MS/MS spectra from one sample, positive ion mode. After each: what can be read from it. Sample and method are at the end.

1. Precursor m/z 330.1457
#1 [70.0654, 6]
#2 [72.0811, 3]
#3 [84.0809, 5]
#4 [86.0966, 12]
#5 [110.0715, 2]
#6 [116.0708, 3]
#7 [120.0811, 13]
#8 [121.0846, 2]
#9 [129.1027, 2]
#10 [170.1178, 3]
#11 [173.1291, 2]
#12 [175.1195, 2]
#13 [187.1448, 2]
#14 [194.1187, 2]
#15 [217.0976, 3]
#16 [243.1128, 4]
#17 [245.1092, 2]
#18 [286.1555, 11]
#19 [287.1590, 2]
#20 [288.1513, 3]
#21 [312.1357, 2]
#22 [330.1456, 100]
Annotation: Likely formula C17H19N3O4 ([M+H]+, ion C17H20N3O4+). Retention 2.2 min.
Fragment ions: 70.0654 = C4H8N+ | 72.0811 = C4H10N+ | 84.0809 = C5H10N+ | 86.0966 = C5H12N+ | 110.0715 = C5H8N3+ | 116.0708 = C5H10NO2+ | 120.0811 = C8H10N+ | 129.1027 = C6H13N2O+ | 170.1178 = C9H16NO2+ | 194.1187 = C11H16NO2+ | 217.0976 = C12H13N2O2+ | 243.1128 = C14H15N2O2+ | 286.1555 = C16H20N3O2+ | 312.1357 = C17H18N3O3+ | 330.1456 = precursor
Structure candidates for C17H19N3O4 [M+H]+, most likely first: O=C(O)c1cn(C2CC2)c2cc(N3CCNCC3)c(O)cc2c1=O 0.13 | CC1COc2c(N3CCNCC3)ccc3c(=O)c(C(=O)O)cn1c23 (in silico) 0.03 | none of these 0.84

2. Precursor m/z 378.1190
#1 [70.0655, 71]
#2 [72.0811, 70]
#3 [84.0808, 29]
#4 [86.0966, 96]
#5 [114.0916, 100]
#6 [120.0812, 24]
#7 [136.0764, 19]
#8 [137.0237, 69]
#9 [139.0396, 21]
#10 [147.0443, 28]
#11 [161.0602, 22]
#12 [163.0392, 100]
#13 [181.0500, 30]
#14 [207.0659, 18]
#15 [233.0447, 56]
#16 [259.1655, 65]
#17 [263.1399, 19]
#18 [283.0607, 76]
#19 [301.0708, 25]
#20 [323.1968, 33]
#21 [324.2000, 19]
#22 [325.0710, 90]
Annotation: The ion is C18H20NO8+. Retention 2.2 min.
Fragment ions: 137.0237 = C7H5O3+ | 139.0396 = C7H7O3+ | 147.0443 = C9H7O2+ | 161.0602 = C10H9O2+ | 163.0392 = C9H7O3+ | 181.0500 = C9H9O4+ | 207.0659 = C11H11O4+ | 233.0447 = C12H9O5+ | 283.0607 = C16H11O5+ | 301.0708 = C16H13O6+ | 325.0710 = C18H13O6+

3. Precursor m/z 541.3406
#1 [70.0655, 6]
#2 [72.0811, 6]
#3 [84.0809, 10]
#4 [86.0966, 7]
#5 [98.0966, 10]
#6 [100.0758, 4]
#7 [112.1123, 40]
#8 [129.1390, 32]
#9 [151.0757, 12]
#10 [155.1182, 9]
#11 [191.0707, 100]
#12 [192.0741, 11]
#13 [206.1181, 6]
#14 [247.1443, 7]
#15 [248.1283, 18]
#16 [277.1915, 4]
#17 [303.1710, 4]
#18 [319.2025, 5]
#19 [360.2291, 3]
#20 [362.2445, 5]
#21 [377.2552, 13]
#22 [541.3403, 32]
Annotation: Likely formula C30H44N4O5 ([M+H]+, ion C30H45N4O5+). Retention 2.4 min.
Fragment ions: 70.0655 = C4H8N+ | 72.0811 = C4H10N+ | 84.0809 = C5H10N+ | 86.0966 = C5H12N+ | 98.0966 = C6H12N+ | 100.0758 = C5H10NO+ | 112.1123 = C7H14N+ | 129.1390 = C7H17N2+ | 151.0757 = C9H11O2+ | 155.1182 = C8H15N2O+ | 191.0707 = C11H11O3+ | 206.1181 = C12H16NO2+ | 247.1443 = C14H19N2O2+ | 248.1283 = C14H18NO3+ | 303.1710 = C17H23N2O3+ | 319.2025 = C18H27N2O3+ | 362.2445 = C20H32N3O3+ | 377.2552 = C20H33N4O3+ | 541.3403 = precursor

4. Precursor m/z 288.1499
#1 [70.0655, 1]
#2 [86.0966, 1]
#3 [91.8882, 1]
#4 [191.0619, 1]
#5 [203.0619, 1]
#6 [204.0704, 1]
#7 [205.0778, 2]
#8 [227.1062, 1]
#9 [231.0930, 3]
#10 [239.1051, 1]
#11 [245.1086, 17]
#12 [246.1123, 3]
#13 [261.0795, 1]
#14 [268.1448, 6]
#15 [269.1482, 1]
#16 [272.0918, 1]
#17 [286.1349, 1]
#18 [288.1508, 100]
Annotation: The ion is C16H19FN3O+. Possibly formed in the source. Retention 2.5 min.
Fragment ions: 70.0655 = C4H8N+ | 86.0966 = C5H12N+ | 203.0619 = C11H8FN2O+ | 205.0778 = C11H10FN2O+ | 231.0930 = C13H12FN2O+ | 245.1086 = C14H14FN2O+ | 268.1448 = C16H18N3O+ | 288.1508 = precursor

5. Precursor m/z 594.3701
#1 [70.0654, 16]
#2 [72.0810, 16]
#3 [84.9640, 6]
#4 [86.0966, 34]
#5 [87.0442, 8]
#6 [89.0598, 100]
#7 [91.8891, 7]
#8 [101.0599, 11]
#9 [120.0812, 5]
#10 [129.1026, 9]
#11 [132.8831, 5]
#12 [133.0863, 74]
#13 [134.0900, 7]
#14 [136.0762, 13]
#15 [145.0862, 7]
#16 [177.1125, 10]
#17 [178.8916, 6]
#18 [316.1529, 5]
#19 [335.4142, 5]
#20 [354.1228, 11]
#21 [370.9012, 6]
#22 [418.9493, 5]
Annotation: The ion is C25H56NO14+. Retention 2.6 min.
Fragment ions: 87.0442 = C4H7O2+ | 89.0598 = C4H9O2+ | 101.0599 = C5H9O2+ | 133.0863 = C6H13O3+ | 145.0862 = C7H13O3+ | 177.1125 = C8H17O4+

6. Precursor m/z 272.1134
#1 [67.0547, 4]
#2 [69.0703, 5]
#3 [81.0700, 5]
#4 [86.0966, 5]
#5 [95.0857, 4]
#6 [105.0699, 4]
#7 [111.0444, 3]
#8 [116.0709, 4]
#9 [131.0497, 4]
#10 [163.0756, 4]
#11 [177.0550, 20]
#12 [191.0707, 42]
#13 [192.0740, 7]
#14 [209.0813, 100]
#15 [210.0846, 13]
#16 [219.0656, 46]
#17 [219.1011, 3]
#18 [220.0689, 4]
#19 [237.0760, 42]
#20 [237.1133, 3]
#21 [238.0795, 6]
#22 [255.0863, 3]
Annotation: Likely formula C12H14O6 ([M+NH4]+, ion C12H18NO6+). Retention 2.7 min.
Fragment ions: 69.0703 = C5H9+ | 81.0700 = C6H9+ | 177.0550 = C10H9O3+ | 191.0707 = C11H11O3+ | 209.0813 = C11H13O4+ | 219.0656 = C12H11O4+ | 237.0760 = C12H13O5+

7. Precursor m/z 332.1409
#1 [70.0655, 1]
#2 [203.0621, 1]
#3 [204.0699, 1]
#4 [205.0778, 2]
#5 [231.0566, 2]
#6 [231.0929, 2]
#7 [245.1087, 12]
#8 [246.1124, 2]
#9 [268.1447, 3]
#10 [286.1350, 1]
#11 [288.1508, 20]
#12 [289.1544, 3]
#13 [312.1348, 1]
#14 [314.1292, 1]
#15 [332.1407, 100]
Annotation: Likely formula C17H18FN3O3 ([M+H]+, ion C17H19FN3O3+). Likely class: Quinolines and derivatives. Retention 2.7 min.
Fragment ions: 203.0621 = C11H8FN2O+ | 205.0778 = C11H10FN2O+ | 231.0566 = C12H8FN2O2+ | 268.1447 = C16H18N3O+ | 288.1508 = C16H19FN3O+ | 312.1348 = C17H18N3O3+ | 332.1407 = precursor

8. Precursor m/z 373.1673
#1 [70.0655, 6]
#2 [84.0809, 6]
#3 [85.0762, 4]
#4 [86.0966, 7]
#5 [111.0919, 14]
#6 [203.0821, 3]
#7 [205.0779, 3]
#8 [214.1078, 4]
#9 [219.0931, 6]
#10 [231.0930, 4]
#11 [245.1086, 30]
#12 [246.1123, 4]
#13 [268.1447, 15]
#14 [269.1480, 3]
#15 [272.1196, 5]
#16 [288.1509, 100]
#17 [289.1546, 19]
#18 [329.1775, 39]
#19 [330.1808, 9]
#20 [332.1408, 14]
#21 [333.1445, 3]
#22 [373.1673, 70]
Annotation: Likely formula C19H21FN4O3 ([M+H]+, ion C19H22FN4O3+). Likely class: Quinolines and derivatives. Retention 2.7 min.
Fragment ions: 70.0655 = C4H8N+ | 84.0809 = C5H10N+ | 86.0966 = C5H12N+ | 111.0919 = C6H11N2+ | 268.1447 = C16H18N3O+ | 329.1775 = C18H22FN4O+ | 332.1408 = C17H19FN3O3+ | 373.1673 = precursor
Structure candidates for C19H21FN4O3 [M+H]+, most likely first: CC(=N)N1CCN(c2cc3c(cc2F)c(=O)c(C(=O)O)cn3C2CC2)CC1 (in silico) 0.11 | none of these 0.89

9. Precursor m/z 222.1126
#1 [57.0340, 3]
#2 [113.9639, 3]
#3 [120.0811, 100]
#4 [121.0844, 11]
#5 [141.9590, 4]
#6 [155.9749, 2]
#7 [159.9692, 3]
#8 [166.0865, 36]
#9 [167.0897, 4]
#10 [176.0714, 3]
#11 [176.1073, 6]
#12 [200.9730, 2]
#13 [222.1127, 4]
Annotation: Level 2: C12H15NO3 | [M+H]+ | CCC(=O)NC(Cc1ccccc1)C(=O)O. Retention 3.0 min.
Fragment ions: 57.0340 = C3H5O+ | 120.0811 = C8H10N+ phenylalanine immonium | 166.0865 = C9H12NO2+ from *NC(Cc1ccccc1)C(=O)O | 176.1073 = C11H14NO+ | 222.1127 = precursor

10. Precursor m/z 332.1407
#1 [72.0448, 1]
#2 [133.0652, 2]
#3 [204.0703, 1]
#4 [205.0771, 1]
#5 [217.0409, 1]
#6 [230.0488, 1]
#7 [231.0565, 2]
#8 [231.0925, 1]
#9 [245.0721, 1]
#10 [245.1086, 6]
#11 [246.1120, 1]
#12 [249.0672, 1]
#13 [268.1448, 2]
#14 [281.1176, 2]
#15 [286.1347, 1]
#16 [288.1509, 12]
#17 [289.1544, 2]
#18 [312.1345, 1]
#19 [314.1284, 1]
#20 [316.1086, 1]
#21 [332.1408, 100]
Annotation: Likely formula C17H18FN3O3 ([M+H]+, ion C17H19FN3O3+). Likely class: Quinolines and derivatives. Retention 3.1 min.
Fragment ions: 72.0448 = C3H6NO+ | 133.0652 = C9H9O+ | 217.0409 = C11H6FN2O2+ | 231.0565 = C12H8FN2O2+ | 245.0721 = C13H10FN2O2+ | 249.0672 = C12H10FN2O3+ | 268.1448 = C16H18N3O+ | 281.1176 = C13H16FN3O3+• | 286.1347 = C16H17FN3O+ | 288.1509 = C16H19FN3O+ | 312.1345 = C17H18N3O3+ | 332.1408 = precursor

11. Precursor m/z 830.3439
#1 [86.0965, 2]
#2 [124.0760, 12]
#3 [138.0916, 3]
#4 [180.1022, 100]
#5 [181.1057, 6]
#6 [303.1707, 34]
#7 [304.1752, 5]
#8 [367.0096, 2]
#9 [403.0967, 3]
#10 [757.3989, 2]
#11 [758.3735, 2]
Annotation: Unknown. Retention 3.4 min.

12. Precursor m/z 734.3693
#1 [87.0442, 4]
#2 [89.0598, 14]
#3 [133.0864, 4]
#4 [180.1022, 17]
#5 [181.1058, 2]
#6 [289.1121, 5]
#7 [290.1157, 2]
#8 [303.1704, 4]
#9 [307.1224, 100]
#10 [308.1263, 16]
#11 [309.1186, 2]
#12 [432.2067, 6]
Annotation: No annotation. Retention 3.4 min.

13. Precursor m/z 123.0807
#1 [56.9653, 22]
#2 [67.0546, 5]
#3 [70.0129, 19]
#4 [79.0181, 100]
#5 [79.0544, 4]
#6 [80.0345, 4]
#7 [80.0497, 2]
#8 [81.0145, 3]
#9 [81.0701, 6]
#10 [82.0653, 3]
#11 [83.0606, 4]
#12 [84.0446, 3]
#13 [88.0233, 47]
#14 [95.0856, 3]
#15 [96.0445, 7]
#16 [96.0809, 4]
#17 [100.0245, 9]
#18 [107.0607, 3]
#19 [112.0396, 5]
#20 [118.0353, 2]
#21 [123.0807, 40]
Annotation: Likely formula C8H10O ([M+H]+, ion C8H11O+). Retention 3.5 min.
Fragment ions: 67.0546 = C5H7+ | 79.0181 = C5H3O+ | 79.0544 = C6H7+ | 81.0701 = C6H9+ | 123.0807 = precursor

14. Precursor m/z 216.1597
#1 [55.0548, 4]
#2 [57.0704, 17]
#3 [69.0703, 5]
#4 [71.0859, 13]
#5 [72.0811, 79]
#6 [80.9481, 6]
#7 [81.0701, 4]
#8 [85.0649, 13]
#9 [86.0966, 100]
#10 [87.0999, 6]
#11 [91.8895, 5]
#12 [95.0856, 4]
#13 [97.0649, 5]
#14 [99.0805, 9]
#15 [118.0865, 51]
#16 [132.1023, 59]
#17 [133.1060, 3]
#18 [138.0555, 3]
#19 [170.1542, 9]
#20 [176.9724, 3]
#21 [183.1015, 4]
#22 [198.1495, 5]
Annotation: Level 3: related to the [M+H]+ ion of a known compound, CCCC(NC(=O)CC)C(=O)O, with +C3H6 (+42.0470 Da). That gives C11H21NO3 ([M+H]+). The link is tentative. Retention 3.5 min.
Fragment ions: 55.0548 = C4H7+ | 57.0704 = C4H9+ | 69.0703 = C5H9+ | 72.0811 = C4H10N+ | 85.0649 = C5H9O+ | 86.0966 = C5H12N+ | 95.0856 = C7H11+ | 97.0649 = C6H9O+ | 99.0805 = C6H11O+ | 118.0865 = C5H12NO2+ | 132.1023 = C6H14NO2+ | 170.1542 = C10H20NO+ | 198.1495 = C11H20NO2+

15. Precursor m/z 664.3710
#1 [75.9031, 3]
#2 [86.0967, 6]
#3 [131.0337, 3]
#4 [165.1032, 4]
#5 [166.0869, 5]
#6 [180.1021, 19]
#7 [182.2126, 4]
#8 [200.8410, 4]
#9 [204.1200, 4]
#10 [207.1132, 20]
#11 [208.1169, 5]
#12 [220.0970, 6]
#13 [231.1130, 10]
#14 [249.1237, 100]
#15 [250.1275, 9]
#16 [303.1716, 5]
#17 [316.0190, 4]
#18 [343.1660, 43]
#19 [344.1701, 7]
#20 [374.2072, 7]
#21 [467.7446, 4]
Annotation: Unassigned. Retention 3.6 min.

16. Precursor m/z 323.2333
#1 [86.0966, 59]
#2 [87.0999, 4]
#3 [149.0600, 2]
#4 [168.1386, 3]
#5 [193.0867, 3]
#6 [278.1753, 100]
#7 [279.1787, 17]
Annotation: Best formula C18H30N2O3 as [M+H]+; not identified further. Retention 3.6 min.
Fragment ions: 86.0966 = C5H12N+ | 278.1753 = C16H24NO3+

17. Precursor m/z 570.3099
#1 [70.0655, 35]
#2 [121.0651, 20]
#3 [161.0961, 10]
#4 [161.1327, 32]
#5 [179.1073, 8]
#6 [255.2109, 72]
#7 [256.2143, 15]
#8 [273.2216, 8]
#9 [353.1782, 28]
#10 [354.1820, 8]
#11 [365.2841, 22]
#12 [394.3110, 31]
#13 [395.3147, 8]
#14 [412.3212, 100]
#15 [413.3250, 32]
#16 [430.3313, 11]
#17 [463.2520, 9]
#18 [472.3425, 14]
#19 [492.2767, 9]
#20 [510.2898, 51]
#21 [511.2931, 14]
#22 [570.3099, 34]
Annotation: Likely formula C29H47NO8S ([M+H]+, ion C29H48NO8S+). Retention 3.6 min.
Fragment ions: 70.0655 = C4H8N+ | 121.0651 = C8H9O+ | 161.0961 = C11H13O+ | 161.1327 = C12H17+ | 179.1073 = C11H15O2+ | 255.2109 = C19H27+ | 273.2216 = C19H29O+ | 353.1782 = C19H29O4S+ | 365.2841 = C26H37O+ | 394.3110 = C27H40NO+ | 412.3212 = C27H42NO2+ | 430.3313 = C27H44NO3+ | 463.2520 = C26H39O5S+ | 472.3425 = C29H46NO4+ | 510.2898 = C27H44NO6S+ | 570.3099 = precursor

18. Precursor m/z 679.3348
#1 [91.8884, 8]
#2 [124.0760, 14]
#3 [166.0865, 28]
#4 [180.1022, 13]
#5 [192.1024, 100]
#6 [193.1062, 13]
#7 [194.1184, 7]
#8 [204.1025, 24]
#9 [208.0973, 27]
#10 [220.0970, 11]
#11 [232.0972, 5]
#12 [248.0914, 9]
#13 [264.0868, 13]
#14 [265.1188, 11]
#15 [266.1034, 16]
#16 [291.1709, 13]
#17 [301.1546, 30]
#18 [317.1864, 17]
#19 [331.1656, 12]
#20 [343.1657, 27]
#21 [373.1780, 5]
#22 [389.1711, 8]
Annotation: Unassigned. Retention 3.7 min.

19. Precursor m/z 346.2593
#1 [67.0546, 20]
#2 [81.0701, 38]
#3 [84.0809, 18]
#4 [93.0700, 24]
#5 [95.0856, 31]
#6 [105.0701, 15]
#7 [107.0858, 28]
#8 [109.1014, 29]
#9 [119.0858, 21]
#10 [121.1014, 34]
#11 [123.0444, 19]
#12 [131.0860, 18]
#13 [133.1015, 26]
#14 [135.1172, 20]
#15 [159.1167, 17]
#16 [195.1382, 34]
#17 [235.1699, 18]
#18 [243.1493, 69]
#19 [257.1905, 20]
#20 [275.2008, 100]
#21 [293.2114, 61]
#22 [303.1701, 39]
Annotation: Likely formula C18H32O5 ([M+NH4]+, ion C18H36NO5+). Likely class: Fatty Acyls. Retention 3.7 min.
Fragment ions: 67.0546 = C5H7+ | 81.0701 = C6H9+ | 93.0700 = C7H9+ | 95.0856 = C7H11+ | 105.0701 = C8H9+ | 107.0858 = C8H11+ | 109.1014 = C8H13+ | 119.0858 = C9H11+ | 121.1014 = C9H13+ | 123.0444 = C7H7O2+ | 131.0860 = C10H11+ | 133.1015 = C10H13+ | 135.1172 = C10H15+ | 159.1167 = C12H15+ | 235.1699 = C15H23O2+ | 257.1905 = C18H25O+ | 275.2008 = C18H27O2+ | 293.2114 = C18H29O3+

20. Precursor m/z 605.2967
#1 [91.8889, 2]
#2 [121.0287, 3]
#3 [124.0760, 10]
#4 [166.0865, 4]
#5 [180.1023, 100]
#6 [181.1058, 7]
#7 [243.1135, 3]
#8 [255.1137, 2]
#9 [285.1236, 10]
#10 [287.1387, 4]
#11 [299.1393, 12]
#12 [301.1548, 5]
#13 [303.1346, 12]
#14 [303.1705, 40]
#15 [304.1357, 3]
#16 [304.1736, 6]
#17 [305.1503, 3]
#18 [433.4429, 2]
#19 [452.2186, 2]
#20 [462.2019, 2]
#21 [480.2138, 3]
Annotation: The ion is C33H41N4O7+. Likely class: Tetrapyrroles and derivatives. Retention 3.8 min.
Fragment ions: 124.0760 = C7H10NO+ | 166.0865 = C9H12NO2+ | 180.1023 = C10H14NO2+ | 285.1236 = C16H17N2O3+ | 287.1387 = C16H19N2O3+ | 299.1393 = C17H19N2O3+ | 301.1548 = C17H21N2O3+ | 303.1346 = C16H19N2O4+ | 303.1705 = C17H23N2O3+

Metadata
Organism: Homo sapiens
Acquired on: Q Exactive
Preparation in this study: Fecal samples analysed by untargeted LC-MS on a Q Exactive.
Material: feces
Clinical group: inflammatory bowel disease
Study: IBD Stool Samples Metabolomics
Tags: metabolomics, LCMS, Untargeted Metabolomics, Stool
Accession: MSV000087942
